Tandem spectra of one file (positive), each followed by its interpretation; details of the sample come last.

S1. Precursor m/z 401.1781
60.081 <55%>
71.086 <25%> = C5H11+
81.070 <100%> = C6H9+
85.028 <79%> = C4H5O2+
93.070 <27%> = C7H9+
95.085 <84%> = C7H11+
107.086 <27%> = C8H11+
121.101 <57%> = C9H13+
137.132 <37%> = C10H17+
155.143 <64%> = C10H19O+
163.148 <67%> = C12H19+
225.146 <85%> = C11H22NaO3+ (loss of C6H8O6)
325.199 <24%>
383.204 <36%>
Result: Ion C17H30NaO9+, likely [M+Na]+ of C17H30O9; structure open. Another ion of the same compound would help confirm this. It comes off at 256 s.

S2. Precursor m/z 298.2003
55.055 <8%> = C4H7+
61.040 <18%>
67.055 <46%> = C5H7+
81.070 <100%> = C6H9+
83.086 <4%>
95.086 <7%> = C7H11+
121.101 <4%> = C9H13+ (loss of C7H15NO4)
123.117 <100%> = C9H15+ (loss of C7H13NO4)
124.120 <4%>
140.071 <7%> = C7H10NO2+ (loss of C9H18O2)
141.127 <32%> = C9H17O+ (loss of C7H11NO3)
158.081 <9%> = C7H12NO3+ (loss of C9H16O)
245.153 <5%> = C16H21O2+ (loss of 2 H2O + NH3)
298.200 <74%> = precursor
Result: Level 4: C16H27NO4 | [M+H]+. It comes off at 266 s.

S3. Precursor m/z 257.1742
81.070 <28%> = C6H9+ (loss of C8H16O4)
93.070 <17%> = C7H9+ (loss of C7H16O4)
95.085 <38%> = C7H11+ (loss of C7H14O4)
105.070 <17%> = C8H9+ (loss of C6H16O4)
109.065 <18%> = C7H9O+ (loss of C7H16O3)
119.085 <19%> = C9H11+ (loss of C5H14O4)
123.080 <25%> = C8H11O+ (loss of C6H14O3)
133.101 <18%> = C10H13+ (loss of C4H12O4)
161.132 <24%> = C12H17+ (loss of C2H8O4)
175.148 <48%> = C13H19+ (loss of CH6O4)
185.132 <47%> = C14H17+ (loss of H8O4)
203.143 <50%> = C14H19O+ (loss of 3 H2O)
221.154 <100%> = C14H21O2+ (loss of 2 H2O)
257.174 <65%> = precursor
Result: Composition C14H25O4+; not identified further. Likely class: Fatty Acyls. It comes off at 274 s.

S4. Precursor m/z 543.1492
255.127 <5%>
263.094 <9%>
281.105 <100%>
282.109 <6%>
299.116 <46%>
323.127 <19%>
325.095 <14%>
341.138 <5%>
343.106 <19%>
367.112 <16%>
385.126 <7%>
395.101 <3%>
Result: Unassigned. It comes off at 269 s.

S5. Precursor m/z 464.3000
95.086 <23%> = C7H11+
114.066 <42%>
199.148 <21%> = C15H19+
227.143 <29%> = C16H19O+
243.138 <41%> = C16H19O2+
289.104 <59%>
307.241 <50%> = C23H31+ (loss of C3H11NO6)
317.225 <34%> = C24H29+ (loss of C2H13NO6)
335.236 <93%> = C24H31O+ (loss of C2H11NO5)
353.248 <100%> = C24H33O2+ (loss of C2H9NO4)
371.257 <21%> = C24H35O3+ (loss of C2H7NO3)
410.269 <24%> = C26H36NO3+ (loss of 3 H2O)
428.278 <45%> = C26H38NO4+ (loss of 2 H2O)
446.291 <42%> = C26H40NO5+ (loss of H2O)
Result: Ion C26H42NO6+, likely [M+H]+ of C26H41NO6; structure open. Likely class: Steroids and steroid derivatives. It comes off at 252 s.
Ranked candidates for C26H41NO6 [M+H]+: CC(CCC(=O)NCC(=O)O)C1CCC2C3C(O)CC4CC(O)CCC4(C)C3CC(=O)C12C (in silico): 10%; none of these: 90%

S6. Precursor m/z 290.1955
81.070 <27%> = C6H9+
95.085 <23%> = C7H11+ (loss of C7H17NO5)
130.065 <24%>
135.117 <18%> = C10H15+ (loss of C4H13NO5)
149.132 <44%> = C11H17+ (loss of C3H11NO5)
159.117 <33%> = C12H15+ (loss of C2H13NO5)
165.091 <18%>
177.127 <33%> = C12H17O+ (loss of C2H11NO4)
195.138 <100%> = C12H19O2+ (loss of C2H9NO3)
201.127 <22%> = C14H17O+ (loss of H11NO4)
213.148 <53%> = C12H21O3+ (loss of C2H7NO2)
219.138 <74%> = C14H19O2+ (loss of H9NO3)
237.148 <70%> = C14H21O3+ (loss of 2 H2O + NH3)
255.159 <76%> = C14H23O4+ (loss of H2O + NH3)
Result: Composition C14H28NO5+; not identified further. It comes off at 252 s.

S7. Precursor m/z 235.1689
81.070 <68%> = C6H9+ (loss of C9H14O2)
95.085 <94%> = C7H11+ (loss of C8H12O2)
107.085 <68%> = C8H11+ (loss of C7H12O2)
109.101 <63%> = C8H13+ (loss of C7H10O2)
116.997 <49%>
133.101 <41%> = C10H13+ (loss of C5H10O2)
135.008 <39%>
135.117 <43%> = C10H15+ (loss of C5H8O2)
152.974 <66%>
159.019 <42%>
170.984 <49%>
177.029 <83%>
189.164 <100%> = C14H21+ (loss of CH2O2)
235.168 <75%> = precursor
Result: Composition C15H23O2+; not identified further. It comes off at 256 s.

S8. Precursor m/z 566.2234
71.049 <4%>
81.070 <14%> = C6H9+
93.070 <10%> = C7H9+
95.085 <6%> = C7H11+
107.086 <8%> = C8H11+
135.117 <36%> = C10H15+
151.075 <6%> = C9H11O2+
153.127 <64%> = C10H17O+
203.034 <100%> = C11H7O4+
355.264 <19%>
373.271 <5%>
391.247 <4%>
447.348 <4%>
526.528 <4%>
Result: Ion C27H36NO12+, likely [M+NH4]+ of C27H32O12; structure open. Likely class: Fatty Acyls. It comes off at 262 s.

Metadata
Sample origin: Homo sapiens
MS platform: Q Exactive
Material: urine
Method: C18 RP-UHPLC, positive mode, Q Exactive
Clinical group: type 1 diabetes, overweight
Title: IIN - Seed Urine Data
Repository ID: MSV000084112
